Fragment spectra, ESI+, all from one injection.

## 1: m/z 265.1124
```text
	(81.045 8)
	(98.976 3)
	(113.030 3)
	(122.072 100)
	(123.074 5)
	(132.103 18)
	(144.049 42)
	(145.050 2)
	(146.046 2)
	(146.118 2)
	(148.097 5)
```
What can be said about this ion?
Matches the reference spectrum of Thiamine. Formula C12H17N4OS, ion [M]+, structure Cc1c(CCO)sc[n+]1Cc1cnc(C)[nH]c1=N. tR 0.3 min.

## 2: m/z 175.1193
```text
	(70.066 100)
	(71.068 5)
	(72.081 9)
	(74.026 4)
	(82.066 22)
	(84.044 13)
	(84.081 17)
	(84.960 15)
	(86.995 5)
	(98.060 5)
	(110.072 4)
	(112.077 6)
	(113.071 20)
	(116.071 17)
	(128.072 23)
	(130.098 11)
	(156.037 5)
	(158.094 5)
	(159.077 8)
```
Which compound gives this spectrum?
Composition C6H15N4O2+; not identified further. tR 0.3 min.
Possible structures (probability): Arginine, NC(N)=NCCCC(N)C(=O)O as [M+H]+ (39%) | 2-amino-5-(iminomethylideneamino)pentanoic acid, N=C=NCCCC(N)C(=O)O as [M+NH4]+ (5%) | other (56%)

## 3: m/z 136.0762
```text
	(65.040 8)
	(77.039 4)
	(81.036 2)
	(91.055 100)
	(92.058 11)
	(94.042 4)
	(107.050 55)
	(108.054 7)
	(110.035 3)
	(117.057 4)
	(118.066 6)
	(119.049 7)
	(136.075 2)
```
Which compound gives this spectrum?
Composition C8H10NO+; not identified further. Possibly formed in the source. tR 0.5 min.

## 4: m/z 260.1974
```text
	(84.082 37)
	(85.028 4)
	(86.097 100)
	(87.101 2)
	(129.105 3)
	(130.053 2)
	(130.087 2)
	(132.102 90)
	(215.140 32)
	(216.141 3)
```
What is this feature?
Composition C12H26N3O3+; not identified further. Likely class: Carboxylic acids and derivatives. tR 0.5 min.

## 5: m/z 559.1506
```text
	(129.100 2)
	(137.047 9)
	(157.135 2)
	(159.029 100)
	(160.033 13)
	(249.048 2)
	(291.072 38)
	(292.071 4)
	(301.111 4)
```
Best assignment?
Composition C20H24N8NaO10+; not identified further. tR 1.0 min.
Possible structures for C10H12N4O5 [2M+Na]+ (probability): Inosine, O=c1nc[nH]c2c1ncn2C1OC(CO)C(O)C1O (30%) | other (70%)

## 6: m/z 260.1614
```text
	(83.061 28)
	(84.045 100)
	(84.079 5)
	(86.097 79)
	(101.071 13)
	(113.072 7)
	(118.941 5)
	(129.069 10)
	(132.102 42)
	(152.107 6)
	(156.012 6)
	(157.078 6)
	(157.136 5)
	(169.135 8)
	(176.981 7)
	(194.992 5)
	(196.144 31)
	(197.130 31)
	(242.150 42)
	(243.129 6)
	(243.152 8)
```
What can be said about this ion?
Level 3: related to the [M+H]+ ion of gamma-Glutamylleucine, CC(C)CC(NC(=O)CCC(N)C(=O)O)C(=O)O, with +HN -O (-0.9840 Da). So [M+H]+ of C11H21N3O4. The link is tentative. tR 1.5 min.

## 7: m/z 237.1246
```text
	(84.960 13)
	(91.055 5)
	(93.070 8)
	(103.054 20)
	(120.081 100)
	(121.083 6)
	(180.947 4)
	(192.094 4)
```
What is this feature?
C12H17N2O3+; most likely C12H16N2O3 as [M+H]+. No structure assigned. tR 2.2 min.

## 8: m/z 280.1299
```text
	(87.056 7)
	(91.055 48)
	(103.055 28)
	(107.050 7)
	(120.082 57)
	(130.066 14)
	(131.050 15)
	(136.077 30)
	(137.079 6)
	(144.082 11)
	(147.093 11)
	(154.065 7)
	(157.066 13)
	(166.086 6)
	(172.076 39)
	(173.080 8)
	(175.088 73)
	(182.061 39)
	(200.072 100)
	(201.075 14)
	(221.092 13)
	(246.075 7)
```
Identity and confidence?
Formula C13H17N3O4, ion [M+H]+. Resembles asparaginyl-phenylalanine (NC(=O)CC(N)C(=O)NC(Cc1ccccc1)C(=O)O) but not peak for peak; possibly an isomer. tR 2.6 min.

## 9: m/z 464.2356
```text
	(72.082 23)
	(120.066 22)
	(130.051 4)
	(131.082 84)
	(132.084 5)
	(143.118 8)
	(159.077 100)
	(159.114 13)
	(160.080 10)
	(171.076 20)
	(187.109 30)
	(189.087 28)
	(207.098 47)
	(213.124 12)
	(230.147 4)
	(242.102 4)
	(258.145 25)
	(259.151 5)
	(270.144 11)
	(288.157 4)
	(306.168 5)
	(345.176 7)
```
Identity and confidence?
C18H34N5O9+; most likely C18H33N5O9 as [M+H]+. No structure assigned. tR 2.6 min.
Possible structures for C18H33N5O9 [M+H]+ (probability): CC(NC(=O)C(N)CO)C(=O)NC(C(=O)NC(CO)C(=O)NC(C(=O)O)C(C)O)C(C)C (in silico) (21%) | other (79%)

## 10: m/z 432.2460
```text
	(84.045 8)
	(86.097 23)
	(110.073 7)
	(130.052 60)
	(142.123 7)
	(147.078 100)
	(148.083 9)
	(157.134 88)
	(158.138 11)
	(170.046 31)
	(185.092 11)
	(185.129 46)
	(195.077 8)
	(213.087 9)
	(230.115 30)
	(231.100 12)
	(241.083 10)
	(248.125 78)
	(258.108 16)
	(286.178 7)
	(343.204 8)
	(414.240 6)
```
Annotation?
C18H34N5O7+; most likely C18H33N5O7 as [M+H]+. No structure assigned. Likely class: Polypeptides. tR 2.7 min.
Possible structures for C18H33N5O7 [M+H]+ (probability): Ala-Leu-Thr-Gln, CC(C)CC(NC(=O)C(C)N)C(=O)NC(C(=O)NC(CCC(N)=O)C(=O)O)C(C)O (16%) | CCC(C)C(NC(=O)C(C)N)C(=O)NC(C(=O)NC(CCC(N)=O)C(=O)O)C(C)O (in silico) (8%) | other (76%)

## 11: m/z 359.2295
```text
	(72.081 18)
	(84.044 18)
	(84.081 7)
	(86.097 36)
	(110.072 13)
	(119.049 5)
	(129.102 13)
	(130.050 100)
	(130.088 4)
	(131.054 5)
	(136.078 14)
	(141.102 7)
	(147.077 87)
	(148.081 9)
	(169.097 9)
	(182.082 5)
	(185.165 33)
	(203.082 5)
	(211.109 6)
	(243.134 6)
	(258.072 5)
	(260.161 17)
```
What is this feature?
C16H31N4O5+; most likely C16H30N4O5 as [M+H]+. No structure assigned. Likely class: Polypeptides. tR 2.7 min.
Possible structures for C16H30N4O5 [M+H]+ (probability): Val-Leu-Gln, CC(C)CC(NC(=O)C(N)C(C)C)C(=O)NC(CCC(N)=O)C(=O)O (30%) | Val-Ile-Gln, CCC(C)C(NC(=O)C(N)C(C)C)C(=O)NC(CCC(N)=O)C(=O)O (11%) | other (59%)

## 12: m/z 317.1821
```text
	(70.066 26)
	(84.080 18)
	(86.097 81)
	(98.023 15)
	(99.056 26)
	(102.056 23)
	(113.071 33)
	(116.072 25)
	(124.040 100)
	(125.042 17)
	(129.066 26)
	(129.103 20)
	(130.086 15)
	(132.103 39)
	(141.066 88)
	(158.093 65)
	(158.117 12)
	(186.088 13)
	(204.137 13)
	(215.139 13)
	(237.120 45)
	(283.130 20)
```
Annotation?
C13H25N4O5+; most likely C13H24N4O5 as [M+H]+. No structure assigned. Likely class: Polypeptides. tR 2.7 min.
Possible structures for C13H24N4O5 [M+H]+ (probability): Asn-Ala-Leu, CC(C)CC(NC(=O)C(C)NC(=O)C(N)CC(N)=O)C(=O)O (18%) | Asn-Ala-Ile, CCC(C)C(NC(=O)C(C)NC(=O)C(N)CC(N)=O)C(=O)O (11%) | other (71%)

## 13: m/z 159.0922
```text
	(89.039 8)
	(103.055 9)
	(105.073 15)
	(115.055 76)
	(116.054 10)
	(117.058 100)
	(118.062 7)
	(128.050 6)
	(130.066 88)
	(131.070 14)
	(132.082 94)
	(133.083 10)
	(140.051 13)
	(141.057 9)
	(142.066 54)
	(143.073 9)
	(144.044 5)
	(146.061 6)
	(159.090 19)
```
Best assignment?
C10H11N2+; most likely C10H10N2 as [M+H]+. No structure assigned. Likely class: Indoles and derivatives. tR 2.8 min.
Possible structures for C10H10N2 [M+H]+ (probability): 1,2,3,4-tetrahydropyrrolo[2,3-b]indole, c1ccc2c3c([nH]c2c1)NCC3 (39%) | 3-(aziridin-2-yl)-1H-indole, c1ccc2c(C3CN3)c[nH]c2c1 (10%) | 2-(1H-indol-3-yl)ethanimine, N=CCc1c[nH]c2ccccc12 (6%) | other (45%)

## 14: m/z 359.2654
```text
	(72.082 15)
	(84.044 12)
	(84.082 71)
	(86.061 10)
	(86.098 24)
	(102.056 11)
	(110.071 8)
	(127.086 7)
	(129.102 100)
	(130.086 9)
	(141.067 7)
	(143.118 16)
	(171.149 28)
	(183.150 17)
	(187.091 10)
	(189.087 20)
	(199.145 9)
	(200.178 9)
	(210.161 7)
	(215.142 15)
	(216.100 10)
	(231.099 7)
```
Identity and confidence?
C17H35N4O4+; most likely C17H34N4O4 as [M+H]+. No structure assigned. tR 2.8 min.
Possible structures for C17H34N4O4 [M+H]+ (probability): Lys-Val-Ile, CCC(C)C(NC(=O)C(NC(=O)C(N)CCCCN)C(C)C)C(=O)O (10%) | other (90%)

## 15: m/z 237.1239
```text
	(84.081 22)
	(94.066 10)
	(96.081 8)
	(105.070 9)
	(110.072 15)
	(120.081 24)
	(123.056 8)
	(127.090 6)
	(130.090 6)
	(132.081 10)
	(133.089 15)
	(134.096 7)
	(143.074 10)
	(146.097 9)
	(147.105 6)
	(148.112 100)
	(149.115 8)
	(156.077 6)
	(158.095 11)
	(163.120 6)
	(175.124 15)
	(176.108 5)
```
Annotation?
Composition C12H17N2O3+; not identified further. tR 2.9 min.

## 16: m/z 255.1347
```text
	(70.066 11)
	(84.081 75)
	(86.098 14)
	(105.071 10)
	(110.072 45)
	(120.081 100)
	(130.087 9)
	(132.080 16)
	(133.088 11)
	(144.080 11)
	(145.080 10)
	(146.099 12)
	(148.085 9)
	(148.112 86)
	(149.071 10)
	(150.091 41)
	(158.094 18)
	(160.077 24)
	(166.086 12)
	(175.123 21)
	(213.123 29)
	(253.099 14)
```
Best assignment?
Composition C12H19N2O4+; not identified further. This ion alone may not settle the call. tR 2.9 min.

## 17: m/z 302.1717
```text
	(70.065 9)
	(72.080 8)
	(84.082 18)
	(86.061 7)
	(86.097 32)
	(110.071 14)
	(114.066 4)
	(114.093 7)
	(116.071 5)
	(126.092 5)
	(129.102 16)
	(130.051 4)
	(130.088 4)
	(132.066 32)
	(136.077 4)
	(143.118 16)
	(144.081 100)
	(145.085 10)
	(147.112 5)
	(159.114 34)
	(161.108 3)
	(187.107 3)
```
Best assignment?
C13H24N3O5+; most likely C13H23N3O5 as [M+H]+. No structure assigned. Likely class: Carboxylic acids and derivatives. tR 2.9 min.
Possible structures for C13H23N3O5 [M+H]+ (probability): CC(C)CC(NC(=O)CN)C(=O)N1CC(O)CC1C(=O)O (9%) | CCC(C)C(NC(=O)CN)C(=O)N1CC(O)CC1C(=O)O (in silico) (4%) | other (87%)

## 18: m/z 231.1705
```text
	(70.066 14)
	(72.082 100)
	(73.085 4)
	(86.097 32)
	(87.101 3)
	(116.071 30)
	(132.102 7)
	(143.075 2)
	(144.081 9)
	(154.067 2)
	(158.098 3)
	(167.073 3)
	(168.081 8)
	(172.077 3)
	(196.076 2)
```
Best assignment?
C11H23N2O3+; most likely C11H22N2O3 as [M+H]+. No structure assigned. tR 3.0 min.

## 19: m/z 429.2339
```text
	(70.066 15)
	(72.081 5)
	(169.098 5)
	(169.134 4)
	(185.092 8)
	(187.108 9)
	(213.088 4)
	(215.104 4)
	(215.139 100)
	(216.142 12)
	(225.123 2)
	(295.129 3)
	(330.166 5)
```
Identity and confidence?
C19H33N4O7+; most likely C19H32N4O7 as [M+H]+. No structure assigned. tR 3.1 min.
Possible structures for C19H32N4O7 [M+H]+ (probability): CC(C)C(N)C(=O)NC(CC(=O)O)C(=O)N1CCCC1C(=O)NC(C(=O)O)C(C)C (in silico) (22%) | other (78%)

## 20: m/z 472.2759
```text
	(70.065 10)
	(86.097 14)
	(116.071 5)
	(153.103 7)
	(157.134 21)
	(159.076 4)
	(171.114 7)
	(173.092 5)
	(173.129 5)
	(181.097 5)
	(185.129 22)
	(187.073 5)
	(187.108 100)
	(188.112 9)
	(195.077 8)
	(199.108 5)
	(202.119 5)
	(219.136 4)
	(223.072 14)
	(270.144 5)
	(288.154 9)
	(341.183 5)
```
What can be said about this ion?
C21H38N5O7+; most likely C21H37N5O7 as [M+H]+. No structure assigned. tR 3.1 min.
Possible structures for C21H37N5O7 [M+H]+ (probability): CC(C)CC(N)C(=O)NC(C)C(=O)NC(C(=O)N1CCCC1C(=O)NC(C)C(=O)O)C(C)O (in silico) (8%) | CCC(C)C(N)C(=O)NC(C)C(=O)NC(C(=O)N1CCCC1C(=O)NC(C)C(=O)O)C(C)O (in silico) (3%) | other (89%)

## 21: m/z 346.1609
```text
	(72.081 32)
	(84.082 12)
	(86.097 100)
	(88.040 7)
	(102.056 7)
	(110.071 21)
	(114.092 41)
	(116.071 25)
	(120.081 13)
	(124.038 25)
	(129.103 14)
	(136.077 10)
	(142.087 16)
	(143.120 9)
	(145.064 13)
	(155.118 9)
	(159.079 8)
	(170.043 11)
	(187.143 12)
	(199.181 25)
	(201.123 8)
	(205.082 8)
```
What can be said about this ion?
C14H24N3O7+; most likely C14H23N3O7 as [M+H]+. No structure assigned. tR 3.2 min.
Possible structures for C14H23N3O7 [M+H]+ (probability): CC(=O)NC(C(=O)NC(CC(=O)O)C(=O)NC(C)C(=O)O)C(C)C (in silico) (16%) | CC(=O)NC(C(=O)NC(C)C(=O)NC(CC(=O)O)C(=O)O)C(C)C (5%) | other (79%)

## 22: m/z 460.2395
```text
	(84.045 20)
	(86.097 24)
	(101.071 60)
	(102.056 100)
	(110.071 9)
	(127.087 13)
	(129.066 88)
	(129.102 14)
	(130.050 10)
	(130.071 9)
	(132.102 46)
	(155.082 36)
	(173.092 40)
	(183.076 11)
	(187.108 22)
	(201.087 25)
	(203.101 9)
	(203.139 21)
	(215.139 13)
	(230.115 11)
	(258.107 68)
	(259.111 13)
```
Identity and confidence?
C19H34N5O8+; most likely C19H33N5O8 as [M+H]+. No structure assigned. tR 3.2 min.

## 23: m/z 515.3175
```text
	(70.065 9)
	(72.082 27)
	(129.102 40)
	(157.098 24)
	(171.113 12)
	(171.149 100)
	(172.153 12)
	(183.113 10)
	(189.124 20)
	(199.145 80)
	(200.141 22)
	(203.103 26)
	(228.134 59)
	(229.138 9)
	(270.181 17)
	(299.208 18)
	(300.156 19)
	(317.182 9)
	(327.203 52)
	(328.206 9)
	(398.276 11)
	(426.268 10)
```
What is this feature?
C23H43N6O7+; most likely C23H42N6O7 as [M+H]+. No structure assigned. tR 3.2 min.
Possible structures for C23H42N6O7 [M+H]+ (probability): CC(NC(=O)C(NC(=O)CNC(=O)C(C)NC(=O)C(NC(=O)C(N)C(C)C)C(C)C)C(C)C)C(=O)O (in silico) (17%) | other (83%)

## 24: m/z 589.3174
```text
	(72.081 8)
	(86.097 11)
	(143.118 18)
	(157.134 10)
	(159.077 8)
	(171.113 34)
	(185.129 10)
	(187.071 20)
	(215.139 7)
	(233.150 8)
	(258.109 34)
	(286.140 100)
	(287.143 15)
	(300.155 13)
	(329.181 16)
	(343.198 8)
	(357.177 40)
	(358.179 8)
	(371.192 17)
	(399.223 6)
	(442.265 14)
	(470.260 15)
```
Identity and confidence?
C25H45N6O10+; most likely C25H44N6O10 as [M+H]+. No structure assigned. tR 3.2 min.

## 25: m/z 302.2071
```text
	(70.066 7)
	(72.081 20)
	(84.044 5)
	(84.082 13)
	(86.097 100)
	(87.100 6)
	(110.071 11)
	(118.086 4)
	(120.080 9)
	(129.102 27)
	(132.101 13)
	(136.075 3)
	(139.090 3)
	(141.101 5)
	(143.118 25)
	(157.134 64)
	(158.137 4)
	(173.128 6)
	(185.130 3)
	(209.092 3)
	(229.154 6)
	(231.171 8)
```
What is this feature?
C14H28N3O4+; most likely C14H27N3O4 as [M+H]+. No structure assigned. tR 3.3 min.
Possible structures for C14H27N3O4 [M+H]+ (probability): Ala-Ile-Val, CCC(C)C(NC(=O)C(C)N)C(=O)NC(C(=O)O)C(C)C (8%) | Ala-Val-Ile, CCC(C)C(NC(=O)C(NC(=O)C(C)N)C(C)C)C(=O)O (7%) | other (85%)

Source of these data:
Source: Acinonyx jubatus
Instrument: maXis
Preparation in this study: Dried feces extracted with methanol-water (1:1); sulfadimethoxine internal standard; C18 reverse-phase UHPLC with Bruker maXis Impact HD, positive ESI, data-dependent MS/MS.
This injection: treatment: diet change to new meat diet; time: Pre-transition; method: C18 positive ESI maXis; health: healthy; material: feces
Dataset: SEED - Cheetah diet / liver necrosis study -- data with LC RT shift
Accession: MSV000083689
